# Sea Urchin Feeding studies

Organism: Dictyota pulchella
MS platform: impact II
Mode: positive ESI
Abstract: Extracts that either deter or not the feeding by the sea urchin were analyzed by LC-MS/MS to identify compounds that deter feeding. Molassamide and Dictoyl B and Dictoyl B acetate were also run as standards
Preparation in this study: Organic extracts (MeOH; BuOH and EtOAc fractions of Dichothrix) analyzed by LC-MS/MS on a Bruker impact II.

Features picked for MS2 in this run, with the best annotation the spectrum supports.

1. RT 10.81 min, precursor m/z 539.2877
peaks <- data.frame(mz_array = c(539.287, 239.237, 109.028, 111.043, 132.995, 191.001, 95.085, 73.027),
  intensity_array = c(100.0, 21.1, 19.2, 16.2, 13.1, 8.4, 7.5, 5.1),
  assignment = c("C25H47O10S+ (precursor)", "C16H31O+", "C6H5O2+", "C6H7O2+", "C4H5O3S+", "C6H7O5S+", "C7H11+", "C3H5O2+"))
Ion formula C25H47O10S+; adduct and structure open. Another ion of the same compound would help confirm this.

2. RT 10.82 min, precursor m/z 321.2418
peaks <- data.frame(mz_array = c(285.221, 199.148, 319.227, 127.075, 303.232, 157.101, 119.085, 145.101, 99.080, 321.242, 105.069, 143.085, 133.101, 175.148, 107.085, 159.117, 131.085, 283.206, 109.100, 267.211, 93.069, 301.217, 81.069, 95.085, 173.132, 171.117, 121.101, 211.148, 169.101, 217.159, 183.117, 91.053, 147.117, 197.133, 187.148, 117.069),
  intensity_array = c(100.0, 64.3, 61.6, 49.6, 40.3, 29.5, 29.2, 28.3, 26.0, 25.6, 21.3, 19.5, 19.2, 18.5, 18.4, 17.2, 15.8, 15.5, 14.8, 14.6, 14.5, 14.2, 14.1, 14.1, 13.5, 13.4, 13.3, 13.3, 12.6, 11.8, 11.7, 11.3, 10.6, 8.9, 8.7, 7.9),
  assignment = c("C20H29O+ (loss of 2 H2O)", NA, NA, "C7H11O2+", "C20H31O2+ (loss of H2O)", NA, "C9H11+", NA, "C6H11O+", "C20H33O3+ (precursor)", "C8H9+", "C11H11+", NA, "C13H19+", "C8H11+", NA, NA, NA, "C8H13+", "C20H27+ (loss of 3 H2O)", "C7H9+", NA, "C6H9+", "C7H11+", NA, NA, NA, NA, NA, NA, NA, "C7H7+", NA, NA, "C14H19+", "C9H9+"))
Ion formula C20H33O3+; adduct and structure open.

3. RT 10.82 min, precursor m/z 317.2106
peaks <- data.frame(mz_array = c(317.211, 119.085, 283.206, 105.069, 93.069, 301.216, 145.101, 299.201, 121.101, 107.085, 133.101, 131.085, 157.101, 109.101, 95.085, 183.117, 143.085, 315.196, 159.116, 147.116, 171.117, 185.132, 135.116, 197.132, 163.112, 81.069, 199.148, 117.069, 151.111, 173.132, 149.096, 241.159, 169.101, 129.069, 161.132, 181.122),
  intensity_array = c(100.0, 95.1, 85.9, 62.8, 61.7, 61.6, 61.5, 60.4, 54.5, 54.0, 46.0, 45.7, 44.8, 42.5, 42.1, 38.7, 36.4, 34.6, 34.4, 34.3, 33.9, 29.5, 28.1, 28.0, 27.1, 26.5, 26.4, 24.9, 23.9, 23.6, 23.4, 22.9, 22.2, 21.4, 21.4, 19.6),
  assignment = c("C20H29O3+ (precursor)", "C9H11+", NA, "C8H9+", "C7H9+", NA, NA, "C20H27O2+ (loss of H2O)", NA, "C8H11+", NA, NA, NA, "C8H13+", "C7H11+", NA, "C11H11+", NA, NA, NA, NA, NA, NA, NA, "C11H15O+", "C6H9+", "C15H19+", "C9H9+", "C10H15O+", NA, "C10H13O+", "C17H21O+ (loss of C3H8O2)", NA, "C10H9+", "C12H17+", "C11H17O2+"))
Ion formula C20H29O3+; adduct and structure open.

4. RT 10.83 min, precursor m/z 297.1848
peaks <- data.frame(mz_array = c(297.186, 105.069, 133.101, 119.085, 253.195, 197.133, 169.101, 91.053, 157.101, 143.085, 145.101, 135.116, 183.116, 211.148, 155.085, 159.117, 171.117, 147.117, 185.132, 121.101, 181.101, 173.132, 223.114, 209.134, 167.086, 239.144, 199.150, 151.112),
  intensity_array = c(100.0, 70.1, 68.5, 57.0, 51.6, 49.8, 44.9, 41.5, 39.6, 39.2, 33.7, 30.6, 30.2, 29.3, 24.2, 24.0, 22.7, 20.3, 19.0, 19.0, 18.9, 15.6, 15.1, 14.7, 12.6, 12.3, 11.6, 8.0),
  assignment = c("C20H25O2+ (precursor)", "C8H9+", NA, "C9H11+", "C19H25+ (loss of CO2)", NA, NA, "C7H7+", NA, "C11H11+", NA, NA, NA, NA, "C12H11+", NA, NA, NA, NA, NA, "C14H13+", NA, NA, NA, "C13H11+", NA, NA, "C10H15O+"))
Ion formula C20H25O2+; adduct and structure open.

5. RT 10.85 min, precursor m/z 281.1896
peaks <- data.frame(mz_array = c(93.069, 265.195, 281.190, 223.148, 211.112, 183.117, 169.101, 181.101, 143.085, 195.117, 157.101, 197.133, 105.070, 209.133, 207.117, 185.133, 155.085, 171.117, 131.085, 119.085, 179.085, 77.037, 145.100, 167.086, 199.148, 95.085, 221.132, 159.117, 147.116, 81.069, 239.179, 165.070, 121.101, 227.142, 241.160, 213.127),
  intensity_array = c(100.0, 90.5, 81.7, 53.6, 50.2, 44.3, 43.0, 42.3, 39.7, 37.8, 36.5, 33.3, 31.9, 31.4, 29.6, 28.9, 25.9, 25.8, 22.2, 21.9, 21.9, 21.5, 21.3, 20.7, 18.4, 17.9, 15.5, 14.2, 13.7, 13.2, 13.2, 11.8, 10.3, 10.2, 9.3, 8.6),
  assignment = c("C7H9+", NA, "C20H25O+ (precursor)", "C17H19+ (loss of C3H6O)", "C15H15O+ (loss of C5H10)", NA, NA, "C14H13+", "C11H11+", NA, NA, NA, "C8H9+", "C16H17+ (loss of C4H8O)", NA, NA, "C12H11+", NA, NA, "C9H11+", "C14H11+", NA, NA, "C13H11+", "C15H19+ (loss of C5H6O)", "C7H11+", "C17H17+ (loss of C3H8O)", NA, NA, "C6H9+", "C18H23+ (loss of C2H2O)", "C13H9+", NA, "C16H19O+ (loss of C4H6)", NA, "C15H17O+ (loss of C5H8)"))
Ion formula C20H25O+; adduct and structure open.

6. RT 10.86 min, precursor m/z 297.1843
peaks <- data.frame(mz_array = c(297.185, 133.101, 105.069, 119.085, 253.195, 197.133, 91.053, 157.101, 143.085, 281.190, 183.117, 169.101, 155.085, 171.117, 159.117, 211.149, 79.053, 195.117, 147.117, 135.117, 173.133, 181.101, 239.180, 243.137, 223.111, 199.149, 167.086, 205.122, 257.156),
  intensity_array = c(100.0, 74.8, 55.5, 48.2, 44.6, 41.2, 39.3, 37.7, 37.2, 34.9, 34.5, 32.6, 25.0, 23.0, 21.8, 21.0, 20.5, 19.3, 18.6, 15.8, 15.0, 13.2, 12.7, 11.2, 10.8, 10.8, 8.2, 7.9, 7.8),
  assignment = c("C20H25O2+ (precursor)", NA, "C8H9+", "C9H11+", "C19H25+ (loss of CO2)", NA, "C7H7+", NA, "C11H11+", NA, NA, NA, "C12H11+", NA, NA, NA, NA, "C15H15+", NA, NA, NA, "C14H13+", "C18H23+ (loss of C2H2O2)", "C16H19O2+ (loss of C4H6)", "C16H15O+ (loss of C4H10O)", NA, NA, "C13H17O2+ (loss of C7H8)", NA))
Ion formula C20H25O2+; adduct and structure open.

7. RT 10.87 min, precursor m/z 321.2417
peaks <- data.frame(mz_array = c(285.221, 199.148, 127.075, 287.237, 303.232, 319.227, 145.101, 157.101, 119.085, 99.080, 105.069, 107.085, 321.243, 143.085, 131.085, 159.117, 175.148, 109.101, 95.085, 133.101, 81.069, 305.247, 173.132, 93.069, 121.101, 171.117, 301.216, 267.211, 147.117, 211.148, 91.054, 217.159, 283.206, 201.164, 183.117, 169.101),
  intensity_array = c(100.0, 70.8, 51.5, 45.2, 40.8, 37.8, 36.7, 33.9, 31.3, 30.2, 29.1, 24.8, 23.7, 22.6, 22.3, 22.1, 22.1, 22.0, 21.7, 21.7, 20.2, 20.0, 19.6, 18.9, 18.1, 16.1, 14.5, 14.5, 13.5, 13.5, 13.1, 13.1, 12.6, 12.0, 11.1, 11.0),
  assignment = c("C20H29O+ (loss of 2 H2O)", NA, "C7H11O2+", NA, "C20H31O2+ (loss of H2O)", NA, NA, NA, "C9H11+", "C6H11O+", "C8H9+", "C8H11+", "C20H33O3+ (precursor)", "C11H11+", NA, NA, "C13H19+", "C8H13+", "C7H11+", NA, "C6H9+", NA, NA, "C7H9+", NA, NA, NA, "C20H27+ (loss of 3 H2O)", NA, NA, "C7H7+", "C15H21O+", NA, "C15H21+", NA, NA))
Ion formula C20H33O3+; adduct and structure open.

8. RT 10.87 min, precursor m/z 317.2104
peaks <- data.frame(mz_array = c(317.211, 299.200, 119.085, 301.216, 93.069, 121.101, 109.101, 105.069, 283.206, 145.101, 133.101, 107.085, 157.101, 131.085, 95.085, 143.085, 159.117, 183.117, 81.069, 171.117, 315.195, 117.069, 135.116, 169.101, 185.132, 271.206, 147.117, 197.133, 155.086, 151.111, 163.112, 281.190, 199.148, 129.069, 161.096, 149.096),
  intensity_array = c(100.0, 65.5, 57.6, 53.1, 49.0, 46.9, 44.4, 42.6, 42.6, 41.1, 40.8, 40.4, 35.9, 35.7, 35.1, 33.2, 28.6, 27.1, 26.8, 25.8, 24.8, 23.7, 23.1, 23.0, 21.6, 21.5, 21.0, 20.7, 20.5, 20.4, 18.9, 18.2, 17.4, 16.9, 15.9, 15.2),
  assignment = c("C20H29O3+ (precursor)", "C20H27O2+ (loss of H2O)", "C9H11+", NA, "C7H9+", NA, "C8H13+", "C8H9+", NA, NA, NA, "C8H11+", NA, NA, "C7H11+", "C11H11+", NA, NA, "C6H9+", NA, NA, "C9H9+", NA, NA, NA, NA, NA, NA, "C12H11+", "C10H15O+", "C11H15O+", "C20H25O+ (loss of 2 H2O)", "C15H19+", "C10H9+", "C11H13O+", "C10H13O+"))
Ion formula C20H29O3+; adduct and structure open.

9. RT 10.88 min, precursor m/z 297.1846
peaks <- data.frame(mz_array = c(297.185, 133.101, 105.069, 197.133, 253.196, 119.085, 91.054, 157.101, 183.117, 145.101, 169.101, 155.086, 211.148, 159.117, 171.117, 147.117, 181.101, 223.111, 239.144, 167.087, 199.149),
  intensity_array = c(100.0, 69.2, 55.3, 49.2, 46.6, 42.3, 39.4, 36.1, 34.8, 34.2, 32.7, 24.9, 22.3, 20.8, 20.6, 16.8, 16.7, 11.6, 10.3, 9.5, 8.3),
  assignment = c("C20H25O2+ (precursor)", NA, "C8H9+", NA, NA, "C9H11+", "C7H7+", NA, NA, NA, NA, "C12H11+", NA, NA, NA, NA, "C14H13+", "C16H15O+ (loss of C4H10O)", NA, NA, NA))
Ion formula C20H25O2+; adduct and structure open.

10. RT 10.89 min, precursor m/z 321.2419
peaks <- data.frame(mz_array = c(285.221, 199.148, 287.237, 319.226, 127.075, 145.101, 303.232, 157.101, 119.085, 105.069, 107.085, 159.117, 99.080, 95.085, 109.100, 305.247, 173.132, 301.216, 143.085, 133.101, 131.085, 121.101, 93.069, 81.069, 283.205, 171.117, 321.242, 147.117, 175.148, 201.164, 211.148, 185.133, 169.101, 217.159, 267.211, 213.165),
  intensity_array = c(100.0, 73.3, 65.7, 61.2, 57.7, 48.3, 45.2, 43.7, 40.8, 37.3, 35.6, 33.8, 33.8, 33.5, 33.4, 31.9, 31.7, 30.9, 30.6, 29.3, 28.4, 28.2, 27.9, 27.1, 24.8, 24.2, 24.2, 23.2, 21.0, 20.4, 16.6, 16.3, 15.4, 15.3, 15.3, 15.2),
  assignment = c("C20H29O+ (loss of 2 H2O)", NA, NA, NA, "C7H11O2+", NA, "C20H31O2+ (loss of H2O)", NA, "C9H11+", "C8H9+", "C8H11+", NA, "C6H11O+", "C7H11+", "C8H13+", NA, NA, NA, "C11H11+", NA, NA, NA, "C7H9+", "C6H9+", NA, NA, "C20H33O3+ (precursor)", NA, "C13H19+", "C15H21+", NA, NA, NA, NA, "C20H27+ (loss of 3 H2O)", NA))
Ion formula C20H33O3+; adduct and structure open.

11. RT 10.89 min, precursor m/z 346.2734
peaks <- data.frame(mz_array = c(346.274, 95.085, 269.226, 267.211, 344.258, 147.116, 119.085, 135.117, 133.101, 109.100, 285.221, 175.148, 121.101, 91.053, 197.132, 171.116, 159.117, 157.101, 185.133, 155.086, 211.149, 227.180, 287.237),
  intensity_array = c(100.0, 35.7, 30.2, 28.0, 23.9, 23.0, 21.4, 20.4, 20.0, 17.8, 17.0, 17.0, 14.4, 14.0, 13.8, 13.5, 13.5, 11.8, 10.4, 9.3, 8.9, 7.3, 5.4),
  assignment = c("C22H36NO2+ (precursor)", "C7H11+", "C20H29+ (loss of C2H7NO2)", "C20H27+ (loss of C2H9NO2)", NA, NA, "C9H11+", NA, NA, "C8H13+", "C20H29O+ (loss of C2H7NO)", "C13H19+", NA, "C7H7+", NA, NA, NA, NA, NA, "C12H11+", NA, NA, "C20H31O+ (loss of C2H5NO)"))
Ion formula C22H36NO2+; adduct and structure open.

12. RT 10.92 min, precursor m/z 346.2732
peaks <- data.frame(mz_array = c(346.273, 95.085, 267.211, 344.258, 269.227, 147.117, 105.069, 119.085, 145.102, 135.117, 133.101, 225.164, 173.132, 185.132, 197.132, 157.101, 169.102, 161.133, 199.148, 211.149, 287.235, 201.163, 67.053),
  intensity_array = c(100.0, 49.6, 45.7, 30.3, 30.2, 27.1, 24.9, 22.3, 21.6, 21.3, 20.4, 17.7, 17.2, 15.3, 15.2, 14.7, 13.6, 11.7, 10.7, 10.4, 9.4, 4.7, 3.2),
  assignment = c("C22H36NO2+ (precursor)", "C7H11+", "C20H27+ (loss of C2H9NO2)", NA, "C20H29+ (loss of C2H7NO2)", NA, "C8H9+", "C9H11+", NA, NA, NA, NA, NA, NA, NA, NA, NA, "C12H17+", "C15H19+", NA, "C20H31O+ (loss of C2H5NO)", "C15H21+", NA))
Ion formula C22H36NO2+; adduct and structure open. Likely class: Steroids and steroid derivatives.
